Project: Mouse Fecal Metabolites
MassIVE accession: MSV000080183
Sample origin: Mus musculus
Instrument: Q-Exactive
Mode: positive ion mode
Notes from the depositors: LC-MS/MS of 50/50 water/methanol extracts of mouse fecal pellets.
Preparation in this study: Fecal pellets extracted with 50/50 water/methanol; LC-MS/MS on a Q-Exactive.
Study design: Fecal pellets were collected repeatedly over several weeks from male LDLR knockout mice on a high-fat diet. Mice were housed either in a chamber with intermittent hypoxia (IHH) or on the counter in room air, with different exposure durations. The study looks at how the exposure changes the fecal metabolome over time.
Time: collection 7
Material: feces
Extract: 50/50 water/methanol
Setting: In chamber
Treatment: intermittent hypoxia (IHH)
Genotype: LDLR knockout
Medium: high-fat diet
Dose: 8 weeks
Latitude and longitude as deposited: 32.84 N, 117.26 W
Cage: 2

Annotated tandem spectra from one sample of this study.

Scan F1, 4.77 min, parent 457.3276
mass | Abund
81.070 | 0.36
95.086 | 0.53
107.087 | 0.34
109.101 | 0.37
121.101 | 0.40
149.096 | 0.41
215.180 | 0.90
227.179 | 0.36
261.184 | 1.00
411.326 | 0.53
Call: Composition C29H45O4+; not identified further. Confidence 1.00.

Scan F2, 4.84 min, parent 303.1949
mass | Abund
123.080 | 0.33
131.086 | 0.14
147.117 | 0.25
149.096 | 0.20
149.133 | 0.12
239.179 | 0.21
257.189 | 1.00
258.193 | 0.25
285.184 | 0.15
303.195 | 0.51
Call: Ion C19H27O3+, likely [M+H]+ of C19H26O3; structure open. Confidence 0.93.
Candidates for C19H26O3 [M+H]+, with the chance of each: CC12CCCC3(OC1=O)C2CCC12CC(=O)C(CCC13C)C2, p=13%; CC12CCCC3(COC1=O)C1CCC4CC1(CCC23)CC4=O, p=11%; other, p=76%

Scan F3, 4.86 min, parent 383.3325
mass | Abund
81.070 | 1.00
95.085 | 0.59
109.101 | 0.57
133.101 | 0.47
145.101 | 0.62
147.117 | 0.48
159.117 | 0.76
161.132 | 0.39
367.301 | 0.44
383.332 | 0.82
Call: Composition C27H43O+; not identified further. Confidence 1.00.

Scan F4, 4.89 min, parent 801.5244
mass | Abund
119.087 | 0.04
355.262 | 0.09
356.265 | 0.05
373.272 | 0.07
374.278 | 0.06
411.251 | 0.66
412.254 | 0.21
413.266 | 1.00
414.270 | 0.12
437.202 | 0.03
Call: Not annotated.

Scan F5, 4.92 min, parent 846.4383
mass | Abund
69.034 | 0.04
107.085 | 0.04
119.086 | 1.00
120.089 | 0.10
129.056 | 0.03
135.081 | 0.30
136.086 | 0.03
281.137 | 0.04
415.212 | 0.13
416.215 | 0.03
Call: No annotation.

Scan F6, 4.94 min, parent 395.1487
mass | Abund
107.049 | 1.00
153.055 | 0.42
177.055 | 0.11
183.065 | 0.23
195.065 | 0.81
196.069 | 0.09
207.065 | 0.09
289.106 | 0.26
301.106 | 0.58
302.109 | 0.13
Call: Ion C23H23O6+, likely [M+H]+ of C23H22O6; structure open. Confidence 1.00.
Candidates for C23H22O6 [M+H]+, with the chance of each: COc1cc(O)c(Cc2ccccc2O)c(O)c1C(=O)CCc1ccc(O)cc1, p=47%; other, p=53%

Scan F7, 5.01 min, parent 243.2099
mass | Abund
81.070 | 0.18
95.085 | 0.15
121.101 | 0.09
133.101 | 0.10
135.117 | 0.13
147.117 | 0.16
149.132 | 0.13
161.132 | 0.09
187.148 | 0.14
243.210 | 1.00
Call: Composition C18H27+; not identified further. Confidence 1.00.

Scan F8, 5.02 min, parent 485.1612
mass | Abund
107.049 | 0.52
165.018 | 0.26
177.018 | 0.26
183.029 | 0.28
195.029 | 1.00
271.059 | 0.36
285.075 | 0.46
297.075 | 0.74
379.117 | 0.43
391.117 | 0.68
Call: Ion C29H25O7+, likely [M+H]+ of C29H24O7; structure open. Confidence 0.99.

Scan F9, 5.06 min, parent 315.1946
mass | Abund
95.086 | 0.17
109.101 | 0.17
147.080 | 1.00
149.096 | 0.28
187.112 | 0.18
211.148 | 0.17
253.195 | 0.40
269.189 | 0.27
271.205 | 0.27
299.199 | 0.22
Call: Not annotated.

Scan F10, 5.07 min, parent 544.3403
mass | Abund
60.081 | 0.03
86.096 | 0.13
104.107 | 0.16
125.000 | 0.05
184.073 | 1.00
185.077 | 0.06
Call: lysophosphatidylcholine; LPC 20:4; C28H50NO7P; [M+H]+.

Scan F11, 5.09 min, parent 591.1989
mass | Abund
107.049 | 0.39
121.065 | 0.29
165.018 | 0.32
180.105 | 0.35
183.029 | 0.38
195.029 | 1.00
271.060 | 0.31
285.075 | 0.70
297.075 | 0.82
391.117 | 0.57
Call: Ion C36H31O8+, likely [M+H]+ of C36H30O8; structure open. Confidence 0.99.

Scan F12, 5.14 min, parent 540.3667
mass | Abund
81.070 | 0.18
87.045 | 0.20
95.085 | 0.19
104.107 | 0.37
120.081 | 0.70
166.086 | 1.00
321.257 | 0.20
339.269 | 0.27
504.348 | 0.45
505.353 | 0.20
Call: Formula C33H49NO5, ion [M+H]+. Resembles Phenylalanine conjugated chenodeoxycholic acid (CC(CCC(=O)NC(Cc1ccccc1)C(=O)O)C1CCC2C3C(O)CC4CC(O)CCC4(C)C3CCC12C) but not peak for peak; possibly an isomer. Could also be Phe-HDCA (CC(CCC(=O)NC(Cc1ccccc1)C(=O)O)C1CCC2C3CC(O)C4CC(O)CCC4(C)C3CCC12C).

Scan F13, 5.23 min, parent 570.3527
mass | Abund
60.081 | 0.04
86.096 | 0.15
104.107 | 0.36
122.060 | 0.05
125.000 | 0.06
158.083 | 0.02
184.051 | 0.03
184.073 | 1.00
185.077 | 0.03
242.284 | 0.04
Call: [M+H]+ of LPC 22:5, C30H52NO7P (rule-based lipid annotation).

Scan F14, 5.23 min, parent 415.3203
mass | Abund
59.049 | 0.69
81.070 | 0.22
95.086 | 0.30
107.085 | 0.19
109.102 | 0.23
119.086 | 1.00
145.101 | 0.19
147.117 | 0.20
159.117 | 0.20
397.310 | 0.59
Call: Level 3: related to the [M+H-H2O]+ ion of 24-oxocholesterol (LMST01010133), CC(C)C(=O)CCC(C)C1CCC2C3CC=C4CC(O)CCC4(C)C3CCC12C, with +O2 (+31.9898 Da). That gives C27H43O3+. The link is tentative.

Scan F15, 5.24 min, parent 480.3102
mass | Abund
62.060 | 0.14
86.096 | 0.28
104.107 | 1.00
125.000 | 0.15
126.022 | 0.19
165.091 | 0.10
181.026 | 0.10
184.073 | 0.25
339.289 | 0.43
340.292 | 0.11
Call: Composition C23H47NO7P+; not identified further. Likely class: Glycerophospholipids. Confidence 1.00.

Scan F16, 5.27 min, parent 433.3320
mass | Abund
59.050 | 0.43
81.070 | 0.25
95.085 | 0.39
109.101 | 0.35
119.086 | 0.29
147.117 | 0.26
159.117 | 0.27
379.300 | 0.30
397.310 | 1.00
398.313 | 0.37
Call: Composition C27H45O4+; not identified further. Confidence 1.00.

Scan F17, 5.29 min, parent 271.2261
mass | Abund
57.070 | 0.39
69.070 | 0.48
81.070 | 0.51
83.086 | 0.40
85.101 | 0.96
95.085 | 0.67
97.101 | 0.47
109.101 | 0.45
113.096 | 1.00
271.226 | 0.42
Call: Ion C16H31O3+, likely [M+H]+ of C16H30O3; structure open. Confidence 0.91.
Candidates for C16H30O3 [M+H]+, with the chance of each: 10-keto palmitic acid, CCCCCCC(=O)CCCCCCCCC(=O)O, p=30%; other, p=70%

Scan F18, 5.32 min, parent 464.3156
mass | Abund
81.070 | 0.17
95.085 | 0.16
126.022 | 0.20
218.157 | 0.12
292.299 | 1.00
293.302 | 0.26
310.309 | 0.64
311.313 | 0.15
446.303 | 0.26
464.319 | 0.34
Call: Tentative: LPE O-18:2 (C23H46NO6P, [M+H]+).

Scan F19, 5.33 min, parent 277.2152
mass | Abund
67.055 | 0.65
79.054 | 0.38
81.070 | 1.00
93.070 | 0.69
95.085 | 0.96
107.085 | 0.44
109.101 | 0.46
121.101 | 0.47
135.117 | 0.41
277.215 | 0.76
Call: Composition C18H29O2+; not identified further. Likely class: Fatty Acyls. Confidence 1.00.

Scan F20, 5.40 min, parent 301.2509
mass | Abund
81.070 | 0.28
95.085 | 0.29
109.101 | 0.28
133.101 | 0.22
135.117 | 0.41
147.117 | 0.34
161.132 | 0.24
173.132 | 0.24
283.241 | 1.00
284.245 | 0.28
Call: Composition C21H33O+; not identified further. Confidence 1.00.

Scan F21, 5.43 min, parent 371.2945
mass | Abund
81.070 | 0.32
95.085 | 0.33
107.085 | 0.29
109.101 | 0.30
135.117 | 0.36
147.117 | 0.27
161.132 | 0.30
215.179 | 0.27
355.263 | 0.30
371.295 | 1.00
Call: Composition C25H39O2+; not identified further. Confidence 1.00.

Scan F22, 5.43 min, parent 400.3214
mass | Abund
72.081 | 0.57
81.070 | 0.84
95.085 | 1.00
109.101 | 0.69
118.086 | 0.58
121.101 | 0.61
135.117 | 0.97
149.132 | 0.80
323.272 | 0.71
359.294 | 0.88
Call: Best ion formula, uncertain: C26H42NO2+. Confidence 0.58.

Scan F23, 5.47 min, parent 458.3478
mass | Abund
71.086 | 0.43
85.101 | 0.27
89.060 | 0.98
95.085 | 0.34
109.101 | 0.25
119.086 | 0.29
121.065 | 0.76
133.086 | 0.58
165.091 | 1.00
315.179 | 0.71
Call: Composition C25H48NO6+; not identified further. Confidence 0.99.

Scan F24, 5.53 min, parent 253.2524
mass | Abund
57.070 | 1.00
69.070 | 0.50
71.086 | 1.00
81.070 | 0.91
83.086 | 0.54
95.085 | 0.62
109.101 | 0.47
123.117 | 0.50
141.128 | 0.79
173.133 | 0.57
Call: Composition C17H33O+; not identified further. Confidence 1.00.

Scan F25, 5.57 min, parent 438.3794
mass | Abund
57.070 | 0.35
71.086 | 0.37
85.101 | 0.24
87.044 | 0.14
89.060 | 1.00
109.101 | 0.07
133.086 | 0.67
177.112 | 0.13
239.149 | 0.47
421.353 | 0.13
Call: Ion C23H52NO6+, likely [M+NH4]+ of C23H48O6; structure open. Confidence 0.96.
Candidates for C23H48O6 [M+NH4]+, with the chance of each: 2-[2-[2-[2-(2-tridecoxyethoxy)ethoxy]ethoxy]ethoxy]ethanol, CCCCCCCCCCCCCOCCOCCOCCOCCOCCO, p=30%; other, p=70%

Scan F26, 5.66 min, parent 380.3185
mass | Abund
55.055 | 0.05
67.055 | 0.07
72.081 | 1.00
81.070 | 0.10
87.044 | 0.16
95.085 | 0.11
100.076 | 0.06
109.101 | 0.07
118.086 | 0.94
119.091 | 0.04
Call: Ion C23H42NO3+, likely [M+H]+ of C23H41NO3; structure open. Likely class: Carboxylic acids and derivatives. Confidence 0.95.

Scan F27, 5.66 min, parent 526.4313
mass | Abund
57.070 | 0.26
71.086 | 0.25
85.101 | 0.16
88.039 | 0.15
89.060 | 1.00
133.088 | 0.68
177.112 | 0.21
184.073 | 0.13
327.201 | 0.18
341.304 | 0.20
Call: Composition C27H60NO8+; not identified further. Likely class: Organooxygen compounds. Confidence 1.00.

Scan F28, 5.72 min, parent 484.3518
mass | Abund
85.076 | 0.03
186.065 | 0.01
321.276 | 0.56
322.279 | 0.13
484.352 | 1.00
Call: Not annotated.

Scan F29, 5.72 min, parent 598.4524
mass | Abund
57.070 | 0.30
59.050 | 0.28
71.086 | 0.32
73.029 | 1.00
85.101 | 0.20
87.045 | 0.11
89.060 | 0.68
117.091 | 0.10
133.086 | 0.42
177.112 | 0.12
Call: Ion C30H64NO10+, likely [M+NH4]+ of C30H60O10; structure open. Confidence 0.98.
Candidates for C30H60O10 [M+NH4]+, with the chance of each: CCCCCCCCCCCCCOCCOCCOCCOCCOCCOCCOCCOCCOC=O (in silico), p=18%; CCCCCCCCCCCCCOCCOCCOCCOCCOCCOCCOCCOCCC(=O)O, p=4%; other, p=78%

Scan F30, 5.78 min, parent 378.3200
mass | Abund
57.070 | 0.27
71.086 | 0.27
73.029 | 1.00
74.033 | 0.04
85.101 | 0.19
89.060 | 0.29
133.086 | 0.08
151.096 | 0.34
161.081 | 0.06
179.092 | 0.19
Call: Ion C20H44NO5+, likely [M+NH4]+ of C20H40O5; structure open. Confidence 0.97.
Candidates for C20H40O5 [M+NH4]+, with the chance of each: CCCCCCCCCCCCCOCCOCCOCCOC=O (in silico), p=17%; other, p=83%

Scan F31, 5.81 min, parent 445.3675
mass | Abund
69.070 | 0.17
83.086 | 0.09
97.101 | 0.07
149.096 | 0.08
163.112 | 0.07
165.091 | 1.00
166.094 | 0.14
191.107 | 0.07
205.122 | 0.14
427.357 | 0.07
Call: Composition C29H49O3+; not identified further. Confidence 1.00.

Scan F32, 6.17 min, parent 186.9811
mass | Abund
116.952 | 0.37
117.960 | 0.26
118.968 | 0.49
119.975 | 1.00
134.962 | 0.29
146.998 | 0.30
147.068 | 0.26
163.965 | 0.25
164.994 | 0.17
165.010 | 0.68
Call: No annotation.

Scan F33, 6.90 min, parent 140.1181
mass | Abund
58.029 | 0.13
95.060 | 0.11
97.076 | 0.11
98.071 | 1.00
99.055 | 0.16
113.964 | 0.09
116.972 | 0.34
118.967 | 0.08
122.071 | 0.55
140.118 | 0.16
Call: Ion C7H14N3+, likely [M+H]+ of C7H13N3; structure open. Confidence 0.96.
